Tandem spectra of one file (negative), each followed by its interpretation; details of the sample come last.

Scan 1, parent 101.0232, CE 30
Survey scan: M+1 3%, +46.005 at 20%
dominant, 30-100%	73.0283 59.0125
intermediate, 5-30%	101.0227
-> Composition C4H5O3-; not identified further. Eluted at 832 s.
Assigned peaks: 59.0125 C2H3O2- loss of C2H2O | 73.0283 C3H5O2- loss of CO | 101.0227 C4H5O3- precursor

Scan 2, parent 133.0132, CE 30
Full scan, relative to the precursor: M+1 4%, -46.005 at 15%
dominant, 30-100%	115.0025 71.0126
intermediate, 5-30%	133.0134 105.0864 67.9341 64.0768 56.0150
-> Composition C4H5O5-; not identified further. Eluted at 832 s.
Assigned peaks: 71.0126 C3H3O2- loss of CH2O3 | 115.0025 C4H3O4- loss of H2O | 133.0134 C4H5O5- precursor

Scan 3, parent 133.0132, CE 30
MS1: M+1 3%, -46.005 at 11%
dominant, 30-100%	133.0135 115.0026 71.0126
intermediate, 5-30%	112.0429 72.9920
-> Composition C4H5O5-; not identified further. Eluted at 835 s.
Assigned peaks: 71.0126 C3H3O2- loss of CH2O3 | 72.9920 C2HO3- loss of C2H4O2 | 115.0026 C4H3O4- loss of H2O | 133.0135 C4H5O5- precursor

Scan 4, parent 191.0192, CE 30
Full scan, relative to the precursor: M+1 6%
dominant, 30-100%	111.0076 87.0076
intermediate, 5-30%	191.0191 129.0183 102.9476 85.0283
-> [M-H]- of Citric acid (C6H8O7); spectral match. O=C(O)CC(O)(CC(=O)O)C(=O)O. (Organic acids and derivatives > Carboxylic acids and derivatives). Eluted at 829 s.
Assigned peaks: 85.0283 C4H5O2- | 87.0076 C3H3O3- | 111.0076 C5H3O3- loss of CH4O4 | 129.0183 C5H5O4- loss of CH2O3 | 191.0191 C6H7O7- precursor

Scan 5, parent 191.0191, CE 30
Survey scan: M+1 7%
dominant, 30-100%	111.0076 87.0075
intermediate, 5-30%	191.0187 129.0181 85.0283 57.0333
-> Neutral formula C6H8O7 ([M-H]-); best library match Citric acid, SMILES O=C(O)CC(O)(CC(=O)O)C(=O)O. Class: Organic acids and derivatives > Carboxylic acids and derivatives. Eluted at 833 s.
Assigned peaks: 57.0333 C3H5O- | 85.0283 C4H5O2- | 87.0075 C3H3O3- | 111.0076 C5H3O3- loss of CH4O4 | 129.0181 C5H5O4- loss of CH2O3 | 191.0187 C6H7O7- precursor

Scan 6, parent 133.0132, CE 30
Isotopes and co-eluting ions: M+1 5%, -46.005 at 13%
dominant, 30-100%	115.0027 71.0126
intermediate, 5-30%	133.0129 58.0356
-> Composition C4H5O5-; not identified further. Eluted at 839 s.
Assigned peaks: 71.0126 C3H3O2- loss of CH2O3 | 115.0027 C4H3O4- loss of H2O | 133.0129 C4H5O5- precursor

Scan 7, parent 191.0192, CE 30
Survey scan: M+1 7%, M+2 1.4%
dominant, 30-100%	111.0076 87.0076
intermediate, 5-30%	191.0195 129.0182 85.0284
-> Putatively Citric acid (C6H8O7, [M-H]-): O=C(O)CC(O)(CC(=O)O)C(=O)O. Class: Carboxylic acids and derivatives. Eluted at 836 s.
Assigned peaks: 85.0284 C4H5O2- | 87.0076 C3H3O3- | 111.0076 C5H3O3- loss of CH4O4 | 129.0182 C5H5O4- loss of CH2O3 | 191.0195 C6H7O7- precursor

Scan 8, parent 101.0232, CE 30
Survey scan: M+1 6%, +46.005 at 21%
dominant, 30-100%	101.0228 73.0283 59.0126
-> Composition C4H5O3-; not identified further. Eluted at 829 s.
Assigned peaks: 59.0126 C2H3O2- loss of C2H2O | 73.0283 C3H5O2- loss of CO | 101.0228 C4H5O3- precursor

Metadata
Organism: Arabidopsis thaliana
Acquired on: Thermo Q Exactive HF hybrid Orbitrap
Material: plant tissue
Method: HILIC amide, negative mode
Dataset: Arabidopsis Nit1 knockout metabolomics
